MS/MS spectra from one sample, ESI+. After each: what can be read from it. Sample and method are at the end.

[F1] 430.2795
# medium, 5 to 30%
135.117 [C10H15+] 97.101 [C7H13+] 83.049 [C5H7O+] 55.055 [C4H7+]
# tall, over 30%
412.267 355.247 [C20H35O5+ (C2H5NO2 lost)] 227.200 [C14H27O2+] 209.190 [C14H25O+] 147.065 [C6H11O4+] 129.055 [C6H9O3+] 125.096 [C8H13O+] 121.101 [C9H13+] 111.044 [C6H7O2+] 109.101 [C8H13+] 107.085 [C8H11+] 101.060 [C5H9O2+] 95.085 [C7H11+] 93.070 [C7H9+] 83.085 [C6H11+] 81.070 [C6H9+] 76.039 [C2H6NO2+] 69.070 [C5H9+]
Annotation: Likely formula C22H39NO7 ([M+H]+, ion C22H40NO7+). Likely class: Carboxylic acids and derivatives. Retention 340 s.

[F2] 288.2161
# short, up to 5%
183.174 [C12H23O+ (C3H7NO3 lost)] 159.117 [C12H15+ (C3H15NO4 lost)] 145.101 [C11H13+ (C4H17NO4 lost)] 121.101 [C9H13+ (C6H17NO4 lost)] 116.070 107.085 [C8H11+ (C7H19NO4 lost)] 106.086 [C4H12NO2+ (C11H18O2 lost)] 93.070 [C7H9+ (C8H21NO4 lost)] 88.076 85.101 [C6H13+] 83.085 [C6H11+] 69.070 [C5H9+] 67.054 [C5H7+]
# medium, 5 to 30%
113.060 [C6H9O2+ (C9H21NO2 lost)] 109.101 [C8H13+ (C7H17NO4 lost)] 95.085 [C7H11+ (C8H19NO4 lost)] 88.039 [C3H6NO2+] 81.070 [C6H9+] 71.086 [C5H11+] 60.045 [C2H6NO+] 57.070 [C4H9+]
# tall, over 30%
106.050 [C3H8NO3+ (C12H22O lost)]
Annotation: Level 2: C15H29NO4 | [M+H]+ | CCCCCCCCCCCC(=O)NC(CO)C(=O)O Chain, branch and double-bond positions are not determined. Retention 341 s.

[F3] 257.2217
# short, up to 5%
221.190 203.179 121.101 [C9H13+ (C5H16N2O2 lost)] 107.085 [C8H11+ (C6H18N2O2 lost)] 71.085 [C5H11+ (C9H18N2O2 lost)] 57.070 [C4H9+]
# medium, 5 to 30%
240.096 239.211 [C14H27N2O+ (H2O lost)] 165.127 [C11H17O+ (C3H12N2O lost)] 147.117 [C11H15+ (C3H14N2O2 lost)] 123.117 [C9H15+ (C5H14N2O2 lost)] 109.101 [C8H13+ (C6H16N2O2 lost)] 97.101 [C7H13+ (C7H16N2O2 lost)] 95.085 [C7H11+ (C7H18N2O2 lost)] 90.055 [C3H8NO2+ (C11H21N lost)] 83.085 [C6H11+ (C8H18N2O2 lost)] 81.070 [C6H9+ (C8H20N2O2 lost)] 69.070 [C5H9+ (C9H20N2O2 lost)] 67.054 [C5H7+ (C9H22N2O2 lost)] 61.040
# tall, over 30%
257.222 [C14H29N2O2+ precursor] 170.190 [C11H24N+ (C3H5NO2 lost)]
Annotation: Precursor ion composition C14H29N2O2+; no structure assigned. Retention 343 s.

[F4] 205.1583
# short, up to 5%
187.113 109.065 [C7H9O+ (C7H12 lost)]
# medium, 5 to 30%
188.151 159.117 [C12H15+ (C2H6O lost)] 147.117 [C11H15+ (C3H6O lost)] 135.117 [C10H15+ (C4H6O lost)] 133.101 [C10H13+ (C4H8O lost)] 131.085 [C10H11+ (C4H10O lost)] 121.101 [C9H13+ (C5H8O lost)] 119.085 [C9H11+ (C5H10O lost)] 109.101 [C8H13+ (C6H8O lost)] 105.070 [C8H9+ (C6H12O lost)] 95.085 [C7H11+ (C7H10O lost)] 93.070 [C7H9+ (C7H12O lost)] 81.070 [C6H9+ (C8H12O lost)] 79.054 [C6H7+ (C8H14O lost)] 67.054 [C5H7+ (C9H14O lost)]
# tall, over 30%
205.158 [C14H21O+ precursor] 187.148 [C14H19+ (H2O lost)] 161.132 [C12H17+ (C2H4O lost)] 145.101 [C11H13+ (C3H8O lost)] 107.085 [C8H11+ (C6H10O lost)]
Annotation: The ion is C14H21O+. Retention 344 s.

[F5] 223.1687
# medium, 5 to 30%
163.148 [C12H19+ (C2H4O2 lost)] 161.132 [C12H17+ (C2H6O2 lost)] 159.117 [C12H15+ (C2H8O2 lost)] 147.117 [C11H15+ (C3H8O2 lost)] 145.101 [C11H13+ (C3H10O2 lost)] 131.085 123.080 [C8H11O+ (C6H12O lost)] 121.101 [C9H13+ (C5H10O2 lost)] 119.085 [C9H11+ (C5H12O2 lost)] 111.080 [C7H11O+ (C7H12O lost)] 109.101 [C8H13+ (C6H10O2 lost)] 105.070 [C8H9+ (C6H14O2 lost)] 97.065 [C6H9O+ (C8H14O lost)] 93.070 [C7H9+ (C7H14O2 lost)] 85.065 [C5H9O+ (C9H14O lost)] 81.070 [C6H9+ (C8H14O2 lost)] 69.070 [C5H9+ (C9H14O2 lost)]
# tall, over 30%
223.169 [C14H23O2+ precursor] 205.159 [C14H21O+ (H2O lost)] 187.148 [C14H19+ (2 H2O lost)] 107.085 [C8H11+ (C6H12O2 lost)] 95.085 [C7H11+ (C7H12O2 lost)]
Annotation: Likely formula C14H22O2 ([M+H]+, ion C14H23O2+). Retention 345 s.

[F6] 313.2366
# medium, 5 to 30%
296.230 165.127 135.117 [C10H15+ (C8H18O4 lost)] 133.101 127.112 [C8H15O+ (C10H18O3 lost)] 123.117 [C9H15+ (C9H18O4 lost)] 121.101 [C9H13+ (C9H20O4 lost)] 113.096 [C7H13O+] 109.101 [C8H13+] 107.085 [C8H11+] 97.101 [C7H13+] 95.085 [C7H11+] 93.070 [C7H9+] 91.054 [C7H7+] 85.101 [C6H13+] 83.085 [C6H11+] 81.070 [C6H9+] 69.070 [C5H9+] 67.054 [C5H7+] 57.070 [C4H9+]
# tall, over 30%
295.226 [C18H31O3+ (H2O lost)] 277.216 [C18H29O2+ (2 H2O lost)]
Annotation: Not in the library, but it fragments like FA 16:1 offset by +58.0055 = +C2H2O2. 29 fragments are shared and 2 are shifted. Likely C18H32O4, observed as [M+H]+. The scaffold is a hypothesis. Retention 346 s.

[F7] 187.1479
# short, up to 5%
151.075 146.104 141.091 133.101 [C10H13+ (C4H6 lost)] 132.089 117.070 [C9H9+ (C5H10 lost)] 91.054 [C7H7+ (C7H12 lost)] 88.022 83.086 [C6H11+ (C8H8 lost)] 79.054 [C6H7+ (C8H12 lost)] 67.054 [C5H7+ (C9H12 lost)]
# medium, 5 to 30%
159.117 [C12H15+ (C2H4 lost)] 131.085 [C10H11+ (C4H8 lost)] 123.080 119.085 [C9H11+ (C5H8 lost)] 107.085 [C8H11+ (C6H8 lost)] 105.070 [C8H9+ (C6H10 lost)] 95.085 [C7H11+ (C7H8 lost)] 93.070 [C7H9+ (C7H10 lost)] 81.070 [C6H9+ (C8H10 lost)]
# tall, over 30%
187.148 [C14H19+ precursor] 145.101 [C11H13+ (C3H6 lost)]
Annotation: The ion is C14H19+. Retention 349 s.

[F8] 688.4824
# short, up to 5%
305.196 247.154 233.174 227.127 184.073 172.097 132.074 125.096 118.086 115.075 100.076 99.081 89.060 85.065 60.053 57.034
# medium, 5 to 30%
189.112 [C9H17O4+] 175.133 [C9H19O3+] 117.091 [C6H13O2+] 103.075 [C5H11O2+]
# tall, over 30%
131.070 [C6H11O3+] 59.049 [C3H7O+]
Annotation: Likely formula C33H66O13 ([M+NH4]+, ion C33H70NO13+). Likely class: Organooxygen compounds. Retention 349 s.
Structure candidates for C33H66O13 [M+NH4]+, most likely first: CC(O)COC(C)COC(C)COC(C)COC(C)COC(C)COC(C)COC(C)COC(C)COC(C)COC(C)C(=O)O (in silico) (0.10); CC(O)COC(C)COC(C)COC(C)COC(C)COC(C)COC(C)COC(C)COC(C)COC(C)COCCC(=O)O (0.08); none of these (0.82)

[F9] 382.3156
# short, up to 5%
340.285 231.195 161.096 135.044 121.101 119.085 107.086 97.101 93.070 83.085 81.070 [C6H9+] 69.070 67.054 [C5H7+]
# medium, 5 to 30%
365.289 [C19H41O6+ (NH3 lost)] 338.305 173.154 [C10H21O2+] 117.091 [C6H13O2+] 115.112 [C7H15O+] 109.101 [C8H13+] 95.085 [C7H11+] 57.070 [C4H9+]
# tall, over 30%
59.049 [C3H7O+]
Annotation: Likely formula C19H40O6 ([M+NH4]+, ion C19H44NO6+). Likely class: Organooxygen compounds. Retention 349 s.
Structure candidates for C19H40O6 [M+NH4]+, most likely first: 5,8,11,14-tetramethyl-4,7,10,13,16-pentaoxaicosan-2-ol, CCCCOCC(C)OCC(C)OCC(C)OCC(C)OCC(C)O (0.21); CCCCOC(C)COC(C)COC(C)COC(C)COC(C)CO (0.10); CC(C)COC(C)COC(C)COC(C)COC(C)COC(C)CO (0.06); none of these (0.63)

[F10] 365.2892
# short, up to 5%
147.117 135.116 133.101 121.101 119.085 109.101 107.085 105.070 100.076 97.040 95.085 [C7H11+] 93.070 81.070 [C6H9+] 71.086 69.070 67.054 57.034
# medium, 5 to 30%
173.153 [C10H21O2+ (C9H20O4 lost)] 117.091 [C6H13O2+] 115.112 [C7H15O+] 57.070 [C4H9+]
# tall, over 30%
59.049 [C3H7O+]
Annotation: Likely formula C19H40O6 ([M+H]+, ion C19H41O6+). Likely class: Organooxygen compounds. Retention 350 s.
Structure candidates for C19H40O6 [M+H]+, most likely first: 5,8,11,14-tetramethyl-4,7,10,13,16-pentaoxaicosan-2-ol, CCCCOCC(C)OCC(C)OCC(C)OCC(C)OCC(C)O (0.07); CCCCOC(C)COC(C)COC(C)COC(C)COC(C)CO (0.06); none of these (0.87)

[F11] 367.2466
# medium, 5 to 30%
294.214 275.200 [C18H27O2+ (C3H8O3 lost)] 189.112 [C9H17O4+ (C12H18O lost)] 125.096 [C8H13O+] 121.101 [C9H13+] 119.086 [C9H11+] 109.101 [C8H13+] 107.085 [C8H11+] 99.080 [C6H11O+] 97.101 [C7H13+] 95.085 [C7H11+] 93.070 [C7H9+] 83.085 [C6H11+] 81.070 [C6H9+] 79.054 [C6H7+] 71.086 [C5H11+] 69.070 [C5H9+] 67.054 [C5H7+] 57.070 [C4H9+]
# tall, over 30%
367.248 [C21H35O5+ precursor] 293.211 [C18H29O3+ (C3H6O2 lost)] 59.049 [C3H7O+]
Annotation: The ion is C21H35O5+. Retention 351 s.

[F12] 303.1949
# medium, 5 to 30%
303.195 [C19H27O3+ precursor] 285.184 [C19H25O2+ (H2O lost)] 201.127 [C14H17O+ (C5H10O2 lost)] 183.117 [C14H15+ (C5H12O3 lost)] 161.096 [C11H13O+ (C8H14O2 lost)] 159.116 [C12H15+ (C7H12O3 lost)] 143.085 [C11H11+ (C8H16O3 lost)] 135.080 [C9H11O+ (C10H16O2 lost)] 131.070 [C6H11O3+ (C13H16 lost)] 123.080 [C8H11O+ (C11H16O2 lost)] 120.065 109.101 [C8H13+ (C11H14O3 lost)] 109.065 [C7H9O+ (C12H18O2 lost)] 105.070 [C8H9+ (C11H18O3 lost)] 97.065 [C6H9O+] 95.085 [C7H11+] 93.070 [C7H9+] 85.065 [C5H9O+] 81.070 [C6H9+] 69.034 [C4H5O+] 67.054 [C5H7+]
# tall, over 30%
113.060 [C6H9O2+ (C13H18O lost)]
Annotation: The ion is C19H27O3+. Retention 351 s.

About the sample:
Source given for the study: built environment
Acquired on: Q Exactive
Study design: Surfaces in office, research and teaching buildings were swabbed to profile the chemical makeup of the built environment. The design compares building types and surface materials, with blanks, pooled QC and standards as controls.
Surface location: stair_handrail
Setting: office building
Extract: 50% ethanol
Material: metal surface swab
Method: C18 positive ESI Q Exactive Plus
Project: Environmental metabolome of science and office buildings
